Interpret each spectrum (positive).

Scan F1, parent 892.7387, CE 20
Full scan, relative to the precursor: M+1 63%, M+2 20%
**tall (above 40% of base peak)** 595.474 [C39H63O4+]; 597.489 [C39H65O4+]
**medium (10-40%)** 149.139; 261.218; 555.232; 598.487 [C38H64NO4+]; 875.707 [C57H95O6+ (NH3 lost)]; 876.719 [C57H96O6+•]
**short (below 10%)** 135.120; 147.117 [C11H15+]; 149.128; 595.424; 596.469 [C38H62NO4+]; 596.490 [C35H66NO6+]
Assignment: Composition C57H98NO6+; not identified further. (p = 0.99). RT 7.5 min.

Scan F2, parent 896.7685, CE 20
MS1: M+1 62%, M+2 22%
**tall (above 40% of base peak)** 597.485 [C39H65O4+]; 599.501 [C39H67O4+]; 600.512 [C39H68O4+•]; 601.507 [C38H67NO4+•]
**medium (10-40%)** 109.094; 261.224; 263.236 [C18H31O+]; 598.497 [C39H66O4+•]; 600.481; 601.533; 602.527 [C39H70O4+•]; 879.766 [C57H101NO5+•]
**short (below 10%)** 121.102; 880.742 [C56H98NO6+ (CH4 lost)]
Assignment: Composition C57H102NO6+; not identified further. Class: Glycerolipids. (p = 1.00). RT 8.1 min.

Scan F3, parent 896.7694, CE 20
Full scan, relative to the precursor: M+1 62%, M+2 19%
**tall (above 40% of base peak)** 599.504 [C39H67O4+]; 601.517 [C39H69O4+]
**medium (10-40%)** 597.485 [C39H65O4+]; 599.480; 600.509; 602.516 [C38H68NO4+]; 880.744 [C56H98NO6+ (CH4 lost)]; 896.772 [C57H102NO6+ (precursor)]
**short (below 10%)** 261.221 [C18H29O+]; 263.231; 598.481 [C38H64NO4+]; 879.738 [C57H99O6+ (NH3 lost)]; 879.771; 881.750
Assignment: Level 3: TG 54:6 | C57H98O6 | [M+NH4]+. RT 8.0 min.

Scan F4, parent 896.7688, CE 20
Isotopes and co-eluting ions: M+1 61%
**tall (above 40% of base peak)** 597.485 [C39H65O4+]; 599.502 [C39H67O4+]; 601.525
**medium (10-40%)** 135.117 [C10H15+]; 598.488; 600.489; 600.521 [C35H70NO6+]; 601.497; 602.517 [C38H68NO4+]; 695.495; 879.745 [C57H99O6+ (NH3 lost)]; 880.749 [C57H100O6+•]; 896.778 [C57H102NO6+ (precursor)]
**short (below 10%)** 879.717
Assignment: Composition C57H102NO6+; not identified further. (p = 1.00). RT 8.0 min.

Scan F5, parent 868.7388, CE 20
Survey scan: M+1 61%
**tall (above 40% of base peak)** 573.487 [C37H65O4+]; 595.475 [C39H63O4+]
**medium (10-40%)** 163.149 [C12H19+]; 184.061 [C8H10NO4+]; 261.224; 357.300 [C21H41O4+]; 571.478; 572.478 [C37H64O4+•]; 573.517; 574.497 [C37H66O4+•]; 597.474 [C38H63NO4+•]; 597.511 [C36H69O6+]; 851.690
**short (below 10%)** 184.075 [C12H10NO+]
Assignment: Composition C55H98NO6+; not identified further. Class: Glycerolipids. (p = 0.99). RT 7.6 min.

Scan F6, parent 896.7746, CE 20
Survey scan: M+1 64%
**tall (above 40% of base peak)** 599.505 [C39H67O4+]; 600.507
**medium (10-40%)** 597.489 [C39H65O4+]; 601.518 [C39H69O4+]; 879.747 [C57H99O6+ (NH3 lost)]; 896.778 [C57H102NO6+ (precursor)]
**short (below 10%)** 109.100; 121.101; 123.118 [C9H15+]; 261.222 [C18H29O+]; 263.234; 598.488; 602.521; 880.755
Assignment: Likely formula C57H98O6 ([M+NH4]+, ion C57H102NO6+). (p = 1.00). RT 8.0 min.

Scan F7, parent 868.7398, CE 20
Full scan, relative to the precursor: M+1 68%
**tall (above 40% of base peak)** 573.486 [C37H65O4+]; 595.475 [C39H63O4+]
**medium (10-40%)** 261.217; 505.417; 574.482 [C36H64NO4+]; 574.507 [C33H68NO6+]; 575.500 [C37H67O4+]; 595.447; 596.482; 851.694; 868.741 [C55H98NO6+ (precursor)]
**short (below 10%)** 261.228; 592.270; 597.484
Assignment: Level 3: TG 52:6 | C55H94O6 | [M+NH4]+. RT 7.7 min.

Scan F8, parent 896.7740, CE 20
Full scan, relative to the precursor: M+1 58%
**tall (above 40% of base peak)** 599.503 [C39H67O4+]; 600.508
**medium (10-40%)** 601.517 [C39H69O4+]; 879.744 [C57H99O6+ (NH3 lost)]; 896.771 [C57H102NO6+ (precursor)]
**short (below 10%)** 263.240; 337.272 [C21H37O3+]; 597.488 [C39H65O4+]; 601.491; 602.521; 880.737 [C56H98NO6+ (CH4 lost)]; 880.766
Assignment: triacylglycerol; TG 54:6; C57H98O6; [M+NH4]+. RT 8.0 min.

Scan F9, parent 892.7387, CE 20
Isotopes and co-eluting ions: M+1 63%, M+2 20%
**tall (above 40% of base peak)** 597.488 [C39H65O4+]; 892.735 [C57H98NO6+ (precursor)]
**medium (10-40%)** 174.134; 261.221 [C18H29O+]; 595.475 [C39H63O4+]; 596.449; 596.488 [C35H66NO6+]; 598.489; 875.707 [C57H95O6+ (NH3 lost)]
**short (below 10%)** 121.099; 241.198; 245.227 [C18H29+]; 599.512; 876.708
Assignment: triacylglycerol; TG 54:8; C57H94O6; [M+NH4]+. RT 7.5 min.

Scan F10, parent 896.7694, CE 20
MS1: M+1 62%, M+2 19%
**tall (above 40% of base peak)** 599.501 [C39H67O4+]; 600.508 [C39H68O4+•]; 601.518 [C39H69O4+]
**medium (10-40%)** 597.475 [C38H63NO4+•]; 597.493; 598.490; 602.521; 879.742 [C57H99O6+ (NH3 lost)]; 880.757 [C57H100O6+•]; 896.771 [C57H102NO6+ (precursor)]
**short (below 10%)** 109.105; 263.237 [C18H31O+]; 317.258; 881.744
Assignment: Composition C57H102NO6+; not identified further. Class: Glycerolipids. (p = 1.00). RT 8.0 min.

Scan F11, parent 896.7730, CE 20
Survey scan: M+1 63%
**tall (above 40% of base peak)** 599.503 [C39H67O4+]; 600.509 [C39H68O4+•]
**medium (10-40%)** 597.490 [C39H65O4+]; 601.523 [C39H69O4+]; 879.748 [C57H99O6+ (NH3 lost)]; 880.767; 896.773 [C57H102NO6+ (precursor)]
**short (below 10%)** 109.100; 261.220 [C18H29O+]; 263.235; 337.272; 598.493; 602.523; 880.729
Assignment: Level 3: TG 54:6 | C57H98O6 | [M+NH4]+. RT 8.0 min.

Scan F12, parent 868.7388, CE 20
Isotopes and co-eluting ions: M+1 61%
**tall (above 40% of base peak)** 573.493; 574.489
**medium (10-40%)** 261.222 [C18H29O+]; 571.457 [C36H61NO4+•]; 593.266; 595.458 [C38H61NO4+•]; 595.478 [C35H65NO6+•]; 595.493 [C36H67O6+]; 596.470 [C38H62NO4+]; 597.489 [C39H65O4+]; 868.734 [C55H98NO6+ (precursor)]
**short (below 10%)** 135.118 [C10H15+]; 259.201; 851.704
Assignment: Composition C55H98NO6+; not identified further. Class: Glycerolipids. (p = 1.00). RT 7.6 min.

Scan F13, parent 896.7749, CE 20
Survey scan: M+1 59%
**tall (above 40% of base peak)** 599.503 [C39H67O4+]; 600.512 [C39H68O4+•]
**medium (10-40%)** 597.488 [C39H65O4+]; 598.488; 601.522 [C39H69O4+]; 602.524; 879.751; 880.749 [C57H100O6+•]; 896.770 [C57H102NO6+ (precursor)]
**short (below 10%)** 121.098; 261.225; 263.231; 601.500; 879.716
Assignment: Likely formula C57H98O6 ([M+NH4]+, ion C57H102NO6+). Class: Glycerolipids. (p = 0.98). RT 8.0 min.

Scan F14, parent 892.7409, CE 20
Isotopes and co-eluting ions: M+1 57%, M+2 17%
**tall (above 40% of base peak)** 597.485 [C39H65O4+]
**medium (10-40%)** 111.121; 135.119; 595.475 [C39H63O4+]; 596.479 [C39H64O4+•]; 598.488; 875.726; 876.710 [C56H94NO6+ (CH4 lost)]; 892.737 [C57H98NO6+ (precursor)]
**short (below 10%)** 208.001; 261.221 [C18H29O+]; 596.452; 597.531; 614.230
Assignment: Composition C57H98NO6+; not identified further. (p = 0.99). RT 7.5 min.

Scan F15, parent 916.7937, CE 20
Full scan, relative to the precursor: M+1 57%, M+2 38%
**tall (above 40% of base peak)** 397.384 [C29H49+]
**medium (10-40%)** 147.118 [C11H15+]; 259.199; 398.386; 485.385 [C28H53O6+]
**short (below 10%)** 151.139; 203.180 [C15H23+]; 215.177; 261.255; 275.267; 301.296; 399.396 [C29H51+]; 467.376; 485.349
Assignment: C57H102O7, [M+NH4]+: CCCCCCCCCCCCCCCCCCCCCC(=O)OCC1OC(OC2CCC3(C)C(=CCC4C3CCC3(C)C(C(C)CCC(CC)C(C)C)CCC43)C2)C(O)C(O)C1O or an isomer (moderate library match). The spectrum does not place double bonds or branches. RT 7.5 min.

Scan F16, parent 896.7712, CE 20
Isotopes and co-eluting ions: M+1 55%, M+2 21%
**tall (above 40% of base peak)** 599.507 [C39H67O4+]; 601.515 [C39H69O4+]; 896.768 [C57H102NO6+ (precursor)]
**medium (10-40%)** 149.133 [C11H17+]; 261.225; 265.257; 337.274 [C21H37O3+]; 597.482; 598.484 [C38H64NO4+]; 600.486; 600.515 [C39H68O4+•]; 600.535 [C39H70NO3+]; 602.522 [C39H70O4+•]; 880.746 [C57H100O6+•]
Assignment: Composition C57H102NO6+; not identified further. (p = 1.00). RT 8.1 min.

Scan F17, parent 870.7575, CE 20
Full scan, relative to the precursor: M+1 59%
**tall (above 40% of base peak)** 573.492; 575.503 [C37H67O4+]; 597.486 [C39H65O4+]; 598.493 [C39H66O4+•]
**medium (10-40%)** 261.217; 340.272; 574.490; 576.494; 593.274; 594.275; 853.741; 854.727 [C54H96NO6+ (CH4 lost)]; 854.773; 870.766
Assignment: Composition C55H100NO6+; not identified further. (p = 0.97). RT 8.0 min.

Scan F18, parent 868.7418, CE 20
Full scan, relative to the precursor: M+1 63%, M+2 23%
**tall (above 40% of base peak)** 573.486 [C37H65O4+]; 595.468 [C39H63O4+]
**medium (10-40%)** 574.495 [C37H66O4+•]; 596.474; 851.709 [C55H95O6+ (NH3 lost)]; 868.732 [C55H98NO6+ (precursor)]
**short (below 10%)** 121.097; 173.129; 261.221 [C18H29O+]; 317.245; 575.468 [C36H63O5+]; 575.503 [C37H67O4+]; 593.284; 596.500
Assignment: [M+NH4]+ of TG 52:6, C55H94O6 (rule-based lipid annotation). RT 7.7 min.

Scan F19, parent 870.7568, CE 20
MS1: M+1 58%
**tall (above 40% of base peak)** 573.494; 575.506 [C37H67O4+]; 576.520 [C33H70NO6+]; 593.283; 597.476 [C38H63NO4+•]
**medium (10-40%)** 317.236 [C20H31NO2+•]; 576.494; 592.260; 592.282; 594.275; 597.497; 598.491; 598.514; 870.753 [C55H100NO6+ (precursor)]
Assignment: Composition C55H100NO6+; not identified further. (p = 0.91). RT 8.0 min.

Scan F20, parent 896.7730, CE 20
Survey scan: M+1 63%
**tall (above 40% of base peak)** 599.504 [C39H67O4+]; 600.507
**medium (10-40%)** 597.490 [C39H65O4+]; 601.516 [C39H69O4+]; 879.747 [C57H99O6+ (NH3 lost)]; 880.747 [C57H100O6+•]; 896.773 [C57H102NO6+ (precursor)]
**short (below 10%)** 261.222 [C18H29O+]; 263.236 [C18H31O+]; 597.466; 598.497; 602.519; 879.706; 881.762
Assignment: [M+NH4]+ of TG 54:6, C57H98O6 (rule-based lipid annotation). Only the total of carbons and double bonds is known. RT 8.0 min.

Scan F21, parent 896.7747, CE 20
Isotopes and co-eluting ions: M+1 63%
**tall (above 40% of base peak)** 599.505 [C39H67O4+]
**medium (10-40%)** 597.487 [C39H65O4+]; 598.491; 600.508; 601.519 [C39H69O4+]; 602.518 [C38H68NO4+]; 879.748 [C57H99O6+ (NH3 lost)]; 896.776 [C57H102NO6+ (precursor)]
**short (below 10%)** 123.116 [C9H15+]; 261.222 [C18H29O+]; 263.234; 337.285; 880.740 [C56H98NO6+ (CH4 lost)]; 880.774
Assignment: Likely formula C57H98O6 ([M+NH4]+, ion C57H102NO6+). (p = 0.98). RT 8.0 min.

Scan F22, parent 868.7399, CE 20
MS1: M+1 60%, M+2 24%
**tall (above 40% of base peak)** 573.493
**medium (10-40%)** 261.221 [C18H29O+]; 574.485 [C36H64NO4+]; 595.443; 595.475 [C39H63O4+]; 596.479 [C39H64O4+•]; 851.697; 868.731 [C55H98NO6+ (precursor)]
**short (below 10%)** 123.111; 147.116; 189.149 [C10H21O3+]; 317.240; 533.251; 592.252
Assignment: Composition C55H98NO6+; not identified further. (p = 1.00). RT 7.7 min.

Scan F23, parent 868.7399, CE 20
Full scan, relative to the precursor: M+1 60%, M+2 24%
**tall (above 40% of base peak)** 573.493; 574.491; 595.473 [C39H63O4+]; 596.487 [C35H66NO6+]; 868.740 [C55H98NO6+ (precursor)]
**medium (10-40%)** 109.102 [C8H13+]; 121.091; 173.137; 184.075 [C12H10NO+]; 261.226; 367.273 [C21H37NO4+•]; 533.251; 592.238; 593.271
Assignment: Composition C55H98NO6+; not identified further. (p = 0.98). RT 7.7 min.

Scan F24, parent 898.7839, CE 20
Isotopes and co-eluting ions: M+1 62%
**tall (above 40% of base peak)** 599.502 [C39H67O4+]; 600.506; 601.503 [C38H67NO4+•]; 601.531; 602.508; 602.534 [C35H72NO6+]; 898.786 [C57H104NO6+ (precursor)]
**medium (10-40%)** 339.292; 881.774
**short (below 10%)** 263.241; 265.251 [C18H33O+]; 337.282; 600.801; 882.756 [C56H100NO6+ (CH4 lost)]
Assignment: Composition C57H104NO6+; not identified further. (p = 0.92). RT 8.2 min.

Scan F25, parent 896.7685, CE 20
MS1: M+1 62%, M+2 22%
**tall (above 40% of base peak)** 597.503; 598.495 [C39H66O4+•]; 599.481; 599.509; 601.517 [C39H69O4+]
**medium (10-40%)** 263.229; 265.251 [C18H33O+]; 597.478 [C38H63NO4+•]; 600.494; 600.517 [C35H70NO6+]; 602.526 [C39H70O4+•]; 625.499; 879.738 [C57H99O6+ (NH3 lost)]; 880.747 [C57H100O6+•]
Assignment: Composition C57H102NO6+; not identified further. Class: Glycerolipids. (p = 0.99). RT 8.1 min.

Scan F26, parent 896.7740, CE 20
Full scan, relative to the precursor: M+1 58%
**tall (above 40% of base peak)** 599.503 [C39H67O4+]; 600.506
**medium (10-40%)** 601.522 [C39H69O4+]; 879.747 [C57H99O6+ (NH3 lost)]; 896.773 [C57H102NO6+ (precursor)]
**short (below 10%)** 263.226; 597.492 [C39H65O4+]; 601.499; 602.522; 880.727; 880.765
Assignment: Level 3: TG 54:6 | C57H98O6 | [M+NH4]+. RT 8.0 min.

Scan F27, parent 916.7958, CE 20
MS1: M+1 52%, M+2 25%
**tall (above 40% of base peak)** 397.384 [C29H49+]
**medium (10-40%)** 109.110; 315.281; 380.031; 397.408; 398.377 [C28H48N+]; 398.398 [C25H52NO2+]; 485.374 [C35H49O+]
**short (below 10%)** 161.132 [C12H17+]; 243.211 [C18H27+]; 323.327; 342.342; 485.395; 485.810
Assignment: Composition C57H106NO7+; not identified further. (p = 0.98). RT 7.6 min.

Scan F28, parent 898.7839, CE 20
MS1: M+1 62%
**tall (above 40% of base peak)** 601.517 [C39H69O4+]
**medium (10-40%)** 599.499; 600.498 [C38H66NO4+]; 602.523; 881.751; 882.768 [C57H102O6+•]; 898.796 [C57H104NO6+ (precursor)]
**short (below 10%)** 109.101; 149.136; 263.234; 265.255; 599.536 [C40H71O3+]; 603.533 [C39H71O4+]
Assignment: Lipid: TG 54:5 (C57H100O6, [M+NH4]+). RT 8.3 min.

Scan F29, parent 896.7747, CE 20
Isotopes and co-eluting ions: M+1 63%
**tall (above 40% of base peak)** 599.503 [C39H67O4+]; 600.506
**medium (10-40%)** 597.486 [C39H65O4+]; 598.489; 601.516 [C39H69O4+]; 602.529 [C39H70O4+•]; 879.746 [C57H99O6+ (NH3 lost)]; 880.757 [C57H100O6+•]; 896.772 [C57H102NO6+ (precursor)]
**short (below 10%)** 121.101; 261.222 [C18H29O+]; 263.231; 263.246; 337.270
Assignment: Likely formula C57H98O6 ([M+NH4]+, ion C57H102NO6+). (p = 0.98). RT 8.0 min.

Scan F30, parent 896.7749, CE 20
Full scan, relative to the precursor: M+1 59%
**tall (above 40% of base peak)** 599.504 [C39H67O4+]; 600.510
**medium (10-40%)** 597.488 [C39H65O4+]; 600.480; 601.517 [C39H69O4+]; 602.516; 602.541 [C43H70O+•]; 879.749 [C57H99O6+ (NH3 lost)]; 880.745 [C56H98NO6+ (CH4 lost)]; 896.773 [C57H102NO6+ (precursor)]
**short (below 10%)** 263.231; 337.277; 598.467; 598.496
Assignment: Likely formula C57H98O6 ([M+NH4]+, ion C57H102NO6+). Class: Glycerolipids. (p = 0.99). RT 8.0 min.

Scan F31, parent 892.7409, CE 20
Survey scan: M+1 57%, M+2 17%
**tall (above 40% of base peak)** 597.491 [C39H65O4+]; 598.501 [C35H68NO6+]
**medium (10-40%)** 109.106; 159.119; 524.451; 544.436 [C34H58NO4+]; 595.487; 599.480; 599.513; 612.735; 613.245; 875.729; 892.749 [C57H98NO6+ (precursor)]
**short (below 10%)** 723.598 [C47H79O5+]
Assignment: Composition C57H98NO6+; not identified further. Class: Glycerolipids. (p = 0.95). RT 7.5 min.

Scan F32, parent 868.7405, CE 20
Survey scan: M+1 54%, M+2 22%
**tall (above 40% of base peak)** 573.489 [C37H65O4+]; 593.280
**medium (10-40%)** 123.116 [C9H15+]; 184.080; 261.220 [C18H29O+]; 313.280; 574.498 [C37H66O4+•]; 592.266; 595.436; 595.474 [C39H63O4+]; 596.474; 597.491 [C39H65O4+]; 851.727
**short (below 10%)** 261.201
Assignment: [M+NH4]+ of TG 52:6, C55H94O6 (rule-based lipid annotation). RT 7.7 min.

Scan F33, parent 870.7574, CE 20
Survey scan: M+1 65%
**tall (above 40% of base peak)** 573.486 [C37H65O4+]; 575.507 [C37H67O4+]
**medium (10-40%)** 261.204 [C14H29O4+]; 261.221 [C18H29O+]; 574.498 [C37H66O4+•]; 576.511; 592.267; 597.476 [C38H63NO4+•]; 597.502; 598.484 [C38H64NO4+]; 598.509; 853.732 [C55H97O6+ (NH3 lost)]; 870.762 [C55H100NO6+ (precursor)]
**short (below 10%)** 599.510
Assignment: Composition C55H100NO6+; not identified further. (p = 0.99). RT 8.0 min.

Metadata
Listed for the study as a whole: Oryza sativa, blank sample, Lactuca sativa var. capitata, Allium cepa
MS platform: Waters Xevo G2 Q-Tof
Run details: growth med: soil (promix and vermiculite); cultivar: Okayama saradana; organism: Lactuca sativa var. capitata
Project: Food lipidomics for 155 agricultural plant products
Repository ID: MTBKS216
